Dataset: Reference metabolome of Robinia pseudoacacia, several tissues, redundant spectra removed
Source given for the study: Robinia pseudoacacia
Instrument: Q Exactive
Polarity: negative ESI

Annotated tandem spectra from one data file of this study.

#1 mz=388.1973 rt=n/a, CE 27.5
61.9883;100
59.0137;4 C2H3O2-
ID: Composition C18H30NO8-; not identified further.

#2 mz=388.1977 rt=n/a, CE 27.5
61.9883;100
59.0137;4 C2H3O2-
ID: Composition C18H30NO8-; not identified further.

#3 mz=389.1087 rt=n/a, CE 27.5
125.0244;100 C6H5O3-
59.0138;81 C2H3O2-
227.0924;20 C11H15O5-
71.0137;11 C3H3O2-
61.9883;10
101.0244;9 C4H5O3-
137.0244;9 C7H5O3-
89.0245;7 C3H5O3-
212.0688;6
85.0294;5 C4H5O2-
ID: Likely formula C16H22O11 ([M-H]-, ion C16H21O11-).
Chance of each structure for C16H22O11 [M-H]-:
Beta-glucose pentaacetic acid, CC(=O)OCC1OC(OC(C)=O)C(OC(C)=O)C(OC(C)=O)C1OC(C)=O (0.10)
none of these (0.90)

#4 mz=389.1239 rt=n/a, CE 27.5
227.0712;100 C14H11O3-
185.0606;11 C12H9O2-
228.0747;8
143.0502;8 C10H7O-
59.0138;3
ID: Neutral formula C20H22O8 ([M-H]-); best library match Piceid, SMILES OCC1OC(Oc2cc(O)cc(C=Cc3ccc(O)cc3)c2)C(O)C(O)C1O. Isomers are not excluded. (Stilbenes)

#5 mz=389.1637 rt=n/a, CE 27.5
96.9601;100 HO4S-
389.1637;81 C18H29O7S- (precursor)
79.9574;67
61.9883;14
191.0385;7 C7H11O4S-
59.0139;7 C2H3O2-
211.1340;5 C12H19O3-
80.9650;5 HO3S-
95.9522;5
309.2061;4
ID: Composition C18H29O7S-; not identified further.

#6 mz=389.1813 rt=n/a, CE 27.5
227.1288;100 C12H19O4-
183.1389;63 C11H19O2-
165.1284;20 C11H17O-
59.0138;9 C2H3O2-
228.1322;9
71.0138;5 C3H3O2-
113.0242;4 C5H5O3-
251.1290;4 C14H19O4-
184.1419;4
89.0243;4
ID: Likely formula C18H30O9 ([M-H]-, ion C18H29O9-).

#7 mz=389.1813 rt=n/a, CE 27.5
389.1814;100 C18H29O9- (precursor)
59.0138;61 C2H3O2-
71.0138;11 C3H3O2-
101.0244;10 C4H5O3-
89.0244;8 C3H5O3-
209.1181;5 C12H17O3-
113.0244;5 C5H5O3-
85.0295;5 C4H5O2-
119.0349;3 C4H7O4-
73.0296;3 C3H5O2-
ID: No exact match. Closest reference: 12:4+3O fatty acyl hexoside, O=C(O)CC1CCC(=O)C1CC=CCCOC1OC(CO)C(O)C(O)C1O ([M-H]- 387.1661), shifted by +2.0157 (+H2). 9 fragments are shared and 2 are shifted. So [M-H]- of C18H30O9.

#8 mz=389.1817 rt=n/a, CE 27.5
389.1806;100 C18H29O9- (precursor)
59.0138;83 C2H3O2-
71.0138;41 C3H3O2-
101.0244;25 C4H5O3-
227.1651;22 C13H23O3-
89.0244;17 C3H5O3-
113.0244;17 C5H5O3-
161.0455;15 C6H9O5-
85.0295;14 C4H5O2-
155.1077;11 C9H15O2-
ID: Likely formula C18H30O9 ([M-H]-, ion C18H29O9-). Class: Fatty Acyls.

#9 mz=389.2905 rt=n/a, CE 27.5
59.0137;100 C2H3O2-
70.0997;4
ID: Composition C21H41O6-; not identified further.

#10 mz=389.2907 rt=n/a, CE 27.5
59.0138;100 C2H3O2-
ID: Composition C21H41O6-; not identified further.

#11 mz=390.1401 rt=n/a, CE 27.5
61.9883;100
59.0138;46 C2H3O2-
71.0138;26 C3H3O2-
89.0244;25 C3H5O3-
101.0244;18 C4H5O3-
113.0245;11 C5H5O3-
161.0455;10 C6H9O5-
119.0350;9 C4H7O4-
85.0295;8 C4H5O2-
73.0295;5 C3H5O2-
ID: Precursor ion composition C16H24NO10-; no structure assigned.

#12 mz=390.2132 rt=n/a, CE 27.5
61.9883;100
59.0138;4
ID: Composition C18H32NO8-; not identified further.

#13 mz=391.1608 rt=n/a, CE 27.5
59.0138;100 C2H3O2-
331.1400;11 C15H23O8-
71.0138;7 C3H3O2-
161.0455;7 C6H9O5-
101.0244;5 C4H5O3-
85.0294;3
ID: Composition C17H27O10-; not identified further.

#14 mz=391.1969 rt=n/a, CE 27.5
59.0137;100 C2H3O2-
89.0244;11 C3H5O3-
71.0138;10 C3H3O2-
101.0244;10 C4H5O3-
119.0349;6 C4H7O4-
113.0245;5 C5H5O3-
161.0455;5 C6H9O5-
85.0294;4 C4H5O2-
73.0296;3
179.0559;3
ID: Composition C18H31O9-; not identified further. Class: Fatty Acyls.

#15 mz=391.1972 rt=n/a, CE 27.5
59.0138;100 C2H3O2-
71.0138;15 C3H3O2-
101.0244;12 C4H5O3-
161.0454;9 C6H9O5-
89.0244;8 C3H5O3-
85.0295;7 C4H5O2-
331.1760;7 C16H27O7-
113.0244;6 C5H5O3-
73.0294;4 C3H5O2-
119.0350;3
ID: Composition C18H31O9-; not identified further. Class: Fatty Acyls.

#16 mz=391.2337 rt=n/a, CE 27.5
59.0138;100 C2H3O2-
71.0138;92 C3H3O2-
391.2334;87 C19H35O8- (precursor)
101.0244;77 C4H5O3-
89.0244;53 C3H5O3-
85.0295;40 C4H5O2-
113.0245;40 C5H5O3-
161.0455;40 C6H9O5-
119.0350;23 C4H7O4-
73.0294;23 C3H5O2-
ID: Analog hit: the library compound | CC(O)C=CC1C(C)C(OC2OC(CO)C(O)C(O)C2O)C(O)CC1(C)C | [M-H]- | delta +2.0157 | +H2. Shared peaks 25, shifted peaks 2. Formula C19H36O8, [M-H]-. Treat the relationship as a lead only.

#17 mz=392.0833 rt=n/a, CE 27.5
61.9883;100
167.0349;5 C8H7O4-
ID: The ion is best explained as C14H18NO12-.

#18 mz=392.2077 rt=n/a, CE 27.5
330.2071;100 C20H28NO3-
392.2079;50 C21H30NO6- (precursor)
134.0976;42 C9H12N-
348.2179;28 C20H30NO4-
61.9882;16
374.1971;15 C21H28NO5-
318.2068;14
125.0971;11 C8H13O-
362.1972;11 C20H28NO5-
331.2114;10
ID: Composition C21H30NO6-; not identified further.

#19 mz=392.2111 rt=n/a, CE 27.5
392.2109;100 C18H34NO6S- (precursor)
276.1272;79 C12H22NO4S-
124.0074;66 C2H6NO3S-
79.9573;29
106.9808;18 C2H3O3S-
115.0764;13 C6H11O2-
80.9652;8 HO3S-
277.1306;5
148.0073;5 C4H6NO3S-
ID: Likely formula C18H35NO6S ([M-H]-, ion C18H34NO6S-). Class: Fatty Acyls.

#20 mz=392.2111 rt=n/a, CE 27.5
392.2110;100 C18H34NO6S- (precursor)
276.1271;87 C12H22NO4S-
124.0073;68 C2H6NO3S-
79.9573;32
61.9883;28
106.9808;19 C2H3O3S-
115.0764;13 C6H11O2-
80.9651;7 HO3S-
148.0075;6 C4H6NO3S-
277.1302;5
ID: Composition C18H34NO6S-; not identified further. Class: Fatty Acyls.

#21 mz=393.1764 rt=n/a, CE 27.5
57.0345;100 C3H5O-
59.0138;74 C2H3O2-
99.0451;72 C5H7O2-
101.0244;35 C4H5O3-
249.1342;31 C11H21O6-
125.0244;20 C6H5O3-
71.0138;14 C3H3O2-
88.9879;8 C2HO4-
85.0294;7 C4H5O2-
161.0454;7 C6H9O5-
ID: Composition C17H29O10-; not identified further. Class: Saccharolipids.

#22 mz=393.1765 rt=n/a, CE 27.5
59.0138;100 C2H3O2-
57.0345;92 C3H5O-
99.0452;75 C5H7O2-
101.0244;35 C4H5O3-
249.1341;32 C11H21O6-
125.0245;20 C6H5O3-
71.0138;16 C3H3O2-
85.0295;10 C4H5O2-
161.0455;8 C6H9O5-
113.0244;8 C5H5O3-
ID: Composition C17H29O10-; not identified further.

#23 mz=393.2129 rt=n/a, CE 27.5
209.1181;100 C12H17O3-
59.0138;96 C2H3O2-
210.1210;7
227.1298;4 C12H19O4-
ID: Best formula C16H30O7 as [M+CH3COO]-; not identified further.

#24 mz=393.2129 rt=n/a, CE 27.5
59.0138;100 C2H3O2-
333.1914;6 C16H29O7-
71.0138;3
101.0241;3
ID: Composition C18H33O9-; not identified further. Class: Fatty Acyls.
Chance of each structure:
CC(CCCCCCCC(O)CC(=O)O)OC1OC(CO)C(O)C(O)C1O as [M-H]- (in silico) (0.09)
p-Menthane-7,8-diol 8-glucoside, CC(C)(OC1OC(CO)C(O)C(O)C1O)C1CCC(CO)CC1 as [M+CH3COO]- (0.04)
none of these (0.87)

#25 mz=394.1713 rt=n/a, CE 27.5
394.1714;100 C16H28NO10- (precursor)
160.0978;43 C7H14NO3-
71.0138;33 C3H3O2-
59.0138;19 C2H3O2-
89.0244;11 C3H5O3-
85.0658;11 C5H9O-
101.0244;8 C4H5O3-
113.0244;6 C5H5O3-
88.0404;5 C3H6NO2-
322.1501;4
ID: Composition C16H28NO10-; not identified further.

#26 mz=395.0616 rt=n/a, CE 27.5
88.9880;100 C2HO4-
60.9930;13 CHO3-
ID: Ion C17H15O11-; neutral C17H16O11, RDBE 10; structure open.

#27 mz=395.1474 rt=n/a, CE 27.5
183.1390;100 C11H19O2-
395.1472;88 C16H28O9P- (precursor)
227.1287;49 C12H19O4-
78.9590;43 O3P-
110.9853;35 CH4O4P-
165.1285;33 C11H17O-
167.0114;19 C4H8O5P-
59.0138;19 C2H3O2-
152.9958;13 C3H6O5P-
184.1425;8
ID: C16H28O9P- fits the precursor and fragments; [M-H]- of C16H29O9P. Structure not assigned.

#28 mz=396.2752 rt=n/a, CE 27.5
59.0138;100 C2H3O2-
61.9883;7
336.2543;5 C20H34NO3-
96.9601;5
299.1733;4
ID: Composition C22H38NO5-; not identified further.

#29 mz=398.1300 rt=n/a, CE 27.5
61.9883;100
59.0138;22 C2H3O2-
249.1339;4
ID: The ion is best explained as C14H24NO12-.

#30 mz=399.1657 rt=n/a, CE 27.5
339.1444;100 C17H23O7-
59.0138;81 C2H3O2-
357.1549;69 C17H25O8-
195.1025;37 C11H15O3-
180.0790;32 C10H12O3-•
85.0295;28 C4H5O2-
71.0138;23 C3H3O2-
137.0243;23 C7H5O3-
101.0243;19 C4H5O3-
61.9883;14
ID: Composition C19H27O9-; not identified further.
